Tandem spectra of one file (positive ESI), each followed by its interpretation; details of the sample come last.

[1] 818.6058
65.044 5
67.894 5
71.910 4
77.010 4
184.073 100 C5H15NO4P+
490.809 4
493.229 4
506.798 5
514.523 4
519.441 5 C33H59O4+
520.444 17
521.448 19
524.807 38
545.457 17 C35H61O4+
546.460 66
547.464 63
548.475 21
549.481 18
574.492 8
575.495 21
624.553 5
712.525 16
Best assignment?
Level 3: PC O-40:7 | C48H84NO7P | [M+H]+. RT = 1329 s

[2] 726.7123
53.055 6
62.007 6
62.025 6
63.955 6
82.095 8
95.085 6 C7H11+
127.862 7
221.813 6
230.743 6
274.197 6
275.012 6
277.270 7
278.304 6
323.847 6
337.059 7
369.351 100 C27H45+
477.167 6
680.724 35
712.677 9
Which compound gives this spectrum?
Lipid: CE 22:0 (C49H88O2, [M+NH4]+). RT = 1532 s

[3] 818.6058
70.886 5
92.008 6
184.073 100 C5H15NO4P+
198.100 6
307.263 6 C20H35O2+
320.936 6
506.796 9
523.464 9
524.807 78
546.460 21
547.464 38
549.479 7
562.564 6
712.748 15
What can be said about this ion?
Level 3: PC O-40:7 | C48H84NO7P | [M+H]+. RT = 1339 s

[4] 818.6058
69.914 4
80.975 4
126.915 4
184.073 100 C5H15NO4P+
275.053 4
299.737 4
465.468 4 C31H61O2+
506.793 7
520.443 5
522.461 21
523.463 8
524.807 62
545.454 6
546.459 38
547.465 50
548.477 6
549.481 6
562.566 8
572.476 8
573.482 6
712.639 8
712.706 8
Annotation?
[M+H]+ of PC O-40:7, C48H84NO7P (rule-based lipid annotation). RT = 1336 s

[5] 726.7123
51.000 5
69.926 7
79.063 6
79.072 5
133.946 5
174.939 5
175.216 5
196.809 5
369.351 100 C27H45+
409.467 6
429.298 6
680.725 34
713.262 11
What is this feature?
Fragments are those of a cholesteryl ester. Mass fits CE 22:0, C49H88O2, as [M+NH4]+. RT = 1538 s

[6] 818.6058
62.897 3
71.058 4
114.011 4
138.972 4
183.229 4
183.815 4
184.073 86 C5H15NO4P+
211.888 100
211.902 20
211.912 23
211.921 26
211.930 23
211.939 16
211.948 7
270.753 4
488.234 4
519.437 9
520.444 9
521.449 17
522.460 9
523.463 7
524.806 37
545.457 19 C35H61O4+
546.460 49
547.463 64
548.476 16
549.478 22
562.566 17
572.476 6
574.494 8
575.494 8
818.605 7 precursor
What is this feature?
[M+H]+ of PC O-40:7, C48H84NO7P (rule-based lipid annotation). Only the total of carbons and double bonds is known. RT = 1333 s

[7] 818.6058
72.898 4
76.005 4
84.081 6 C5H10N+
102.860 5
157.849 5
173.122 6
184.073 100 C5H15NO4P+
369.914 5
479.745 6
499.462 5
506.796 6
524.807 72
546.464 6 C31H65NO4P+
547.468 21
626.913 6
712.846 18
715.488 6
818.601 6 precursor
Annotation?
ether phosphatidylcholine; PC O-40:7; C48H84NO7P; [M+H]+. RT = 1342 s

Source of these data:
Organism: Saccharomyces cerevisiae
Mass spectrometer: Q Exactive
Material: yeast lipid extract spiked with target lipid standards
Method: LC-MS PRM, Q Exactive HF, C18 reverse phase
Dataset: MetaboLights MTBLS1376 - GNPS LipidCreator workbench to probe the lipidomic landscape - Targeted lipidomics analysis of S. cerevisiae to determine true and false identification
Tags: GNPS Metabolomics MetaboLights
